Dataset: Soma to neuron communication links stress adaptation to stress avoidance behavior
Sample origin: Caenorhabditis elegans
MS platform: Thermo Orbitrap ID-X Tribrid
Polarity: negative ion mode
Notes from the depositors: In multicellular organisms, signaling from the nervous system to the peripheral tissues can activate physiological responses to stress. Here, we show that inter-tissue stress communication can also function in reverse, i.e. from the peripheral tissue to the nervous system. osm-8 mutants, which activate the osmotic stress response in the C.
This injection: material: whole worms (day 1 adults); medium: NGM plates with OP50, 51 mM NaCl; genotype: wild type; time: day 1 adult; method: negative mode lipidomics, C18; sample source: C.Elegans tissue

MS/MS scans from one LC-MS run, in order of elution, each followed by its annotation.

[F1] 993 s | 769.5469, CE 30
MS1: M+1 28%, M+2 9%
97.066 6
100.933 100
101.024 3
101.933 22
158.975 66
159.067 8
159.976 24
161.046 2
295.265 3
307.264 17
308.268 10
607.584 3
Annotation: Unassigned.

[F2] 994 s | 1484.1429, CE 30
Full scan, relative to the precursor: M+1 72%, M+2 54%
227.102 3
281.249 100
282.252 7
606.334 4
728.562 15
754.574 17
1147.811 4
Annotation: Unassigned.

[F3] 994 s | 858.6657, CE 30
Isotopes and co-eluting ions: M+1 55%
101.024 42 C4H5O3-
113.025 20 C5H5O3-
119.035 47 C4H7O4-
161.045 13 C6H9O5-
209.084 14 C14H11NO-•
313.988 15
478.255 14
618.584 93 C40H76NO3-
636.596 42
784.605 15 C45H84O10-•
798.646 100 C46H88NO9- (C2H4O2 lost)
799.651 24
Annotation: Ion C48H92NO11-, likely [M+CH3COO]- of C46H89NO9; structure open. Class: Fatty Acyls. (p = 0.96)

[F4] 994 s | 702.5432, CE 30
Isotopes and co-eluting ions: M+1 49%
92.975 3
140.013 2
255.233 100 C16H31O2-
256.238 5
446.304 3
464.315 6 C23H47NO6P-
702.546 8 C39H77NO7P- precursor
Annotation: The ion is C39H77NO7P-. Class: Glycerophospholipids. (p = 0.99)

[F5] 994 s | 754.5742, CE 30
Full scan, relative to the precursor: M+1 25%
87.009 11 C3H3O3-
127.040 5 C6H7O3-
145.051 24 C6H9O4-
281.249 100 C18H33O2-
282.252 6
295.264 4
309.280 4
472.320 4 C25H47NO5P-
490.330 8 C25H49NO6P-
754.575 11 C43H81NO7P- precursor
Annotation: The ion is C43H81NO7P-. Class: Glycerophospholipids. (p = 0.98)

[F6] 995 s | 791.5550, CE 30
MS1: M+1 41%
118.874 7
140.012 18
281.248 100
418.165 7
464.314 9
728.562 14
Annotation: Unassigned.

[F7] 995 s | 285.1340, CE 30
59.014 100 C2H3O2-
87.009 44 C3H3O3-
Annotation: The ion is C14H21O6-. (p = 0.98)

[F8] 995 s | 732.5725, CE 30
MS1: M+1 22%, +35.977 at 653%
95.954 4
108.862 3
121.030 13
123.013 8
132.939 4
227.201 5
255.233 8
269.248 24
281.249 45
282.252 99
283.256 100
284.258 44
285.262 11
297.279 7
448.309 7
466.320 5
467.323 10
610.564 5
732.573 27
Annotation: No confident match or formula.

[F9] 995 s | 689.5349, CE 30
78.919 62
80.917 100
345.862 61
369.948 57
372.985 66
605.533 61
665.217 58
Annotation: Not annotated.

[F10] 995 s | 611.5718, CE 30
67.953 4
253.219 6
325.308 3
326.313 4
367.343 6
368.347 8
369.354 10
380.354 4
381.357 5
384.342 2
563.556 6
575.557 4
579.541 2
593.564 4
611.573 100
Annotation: No annotation.

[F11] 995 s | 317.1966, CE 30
57.034 41 C3H5O-
59.014 100 C2H3O2-
87.009 36 C3H3O3-
99.045 53 C5H7O2-
185.082 23 C9H13O4-
194.092 24
Annotation: The ion is C16H29O6-. (p = 0.98)

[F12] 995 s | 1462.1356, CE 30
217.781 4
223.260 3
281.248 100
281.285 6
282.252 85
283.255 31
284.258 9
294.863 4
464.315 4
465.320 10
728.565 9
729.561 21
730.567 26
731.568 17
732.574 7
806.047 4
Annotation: Unassigned.

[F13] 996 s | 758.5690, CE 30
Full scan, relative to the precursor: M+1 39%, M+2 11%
140.012 4
148.953 6
196.038 3
267.233 8 C17H31O2-
281.248 100 C18H33O2-
282.252 6
283.264 13 C18H35O2-
295.264 40 C19H35O2-
297.280 38 C19H37O2-
311.295 2
494.327 3
758.571 14 C42H81NO8P- precursor
Annotation: Lipid: PE 37:1 (C42H82NO8P, [M-H]-). Only the total of carbons and double bonds is known.

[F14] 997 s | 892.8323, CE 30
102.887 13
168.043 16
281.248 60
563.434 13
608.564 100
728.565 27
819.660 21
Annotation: Unknown.

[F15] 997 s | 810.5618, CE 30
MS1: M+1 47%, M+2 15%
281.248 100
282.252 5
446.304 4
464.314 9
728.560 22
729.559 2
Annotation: Not annotated.

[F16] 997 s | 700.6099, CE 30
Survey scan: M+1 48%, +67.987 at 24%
241.218 2
253.217 3
309.316 3
354.337 3
355.321 15 C22H43O3-
398.364 10 C24H48NO3-
410.364 8 C25H48NO3-
622.579 2
640.588 100 C39H78NO5- (C2H4O2 lost)
641.591 15
Annotation: [M+CH3COO]- of Cer 39:0;O4, C39H79NO5. (p = 0.96)

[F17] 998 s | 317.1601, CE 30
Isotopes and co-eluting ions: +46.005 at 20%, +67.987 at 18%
57.035 22 C3H5O-
59.014 100 C2H3O2-
59.017 21
87.009 48 C3H3O3-
99.045 53 C5H7O2-
143.072 19 C7H11O3-
Annotation: The ion is C15H25O7-. (p = 0.92)

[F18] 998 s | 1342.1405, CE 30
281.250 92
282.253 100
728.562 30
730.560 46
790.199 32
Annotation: Not annotated.

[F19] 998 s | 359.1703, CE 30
57.035 21 C3H5O-
59.014 100 C2H3O2-
87.009 31 C3H3O3-
125.846 21
156.957 22
289.696 22
Annotation: The ion is C17H27O8-. (p = 0.99)

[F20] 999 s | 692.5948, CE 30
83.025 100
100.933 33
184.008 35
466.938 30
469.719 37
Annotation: Unassigned.

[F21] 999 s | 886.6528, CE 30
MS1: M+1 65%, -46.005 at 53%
108.897 15
199.091 16
245.104 59
279.232 92 C18H31O2-
281.248 100 C18H33O2-
295.263 77
309.280 88 C20H37O2-
325.312 73
329.129 16
378.363 18
543.694 20
562.279 25 C26H45NO10P-
812.619 71 C46H87NO8P- (C3H6O2 lost)
Annotation: phosphatidylcholine; PC 39:2; C47H90NO8P; [M+CH3COO]-. Only the total of carbons and double bonds is known.

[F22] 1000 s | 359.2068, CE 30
59.014 100 C2H3O2-
97.066 18 C6H9O-
105.884 13
240.106 15
Annotation: The ion is C18H31O7-. (p = 0.92)

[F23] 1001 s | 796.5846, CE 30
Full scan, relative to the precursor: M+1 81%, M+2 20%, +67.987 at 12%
140.013 8
277.217 62 C18H29O2-
281.247 5
291.234 10
305.248 100 C20H33O2-
311.296 36 C20H39O2-
339.327 27 C22H43O2-
451.900 5
485.549 4
679.937 5
796.585 18 C45H83NO8P- precursor
Annotation: PE 40:3, C45H84NO8P, [M-H]-; phosphatidylethanolamine by its class-specific fragments.

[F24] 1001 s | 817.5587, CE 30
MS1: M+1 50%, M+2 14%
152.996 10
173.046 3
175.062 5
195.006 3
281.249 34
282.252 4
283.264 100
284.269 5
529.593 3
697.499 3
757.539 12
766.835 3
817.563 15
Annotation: Unassigned.

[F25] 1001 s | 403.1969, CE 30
57.035 22 C3H5O-
59.014 100 C2H3O2-
72.021 22
97.066 30 C6H9O-
113.061 28 C6H9O2-
121.006 21
148.153 27
Annotation: The ion is C19H31O9-. (p = 0.99)
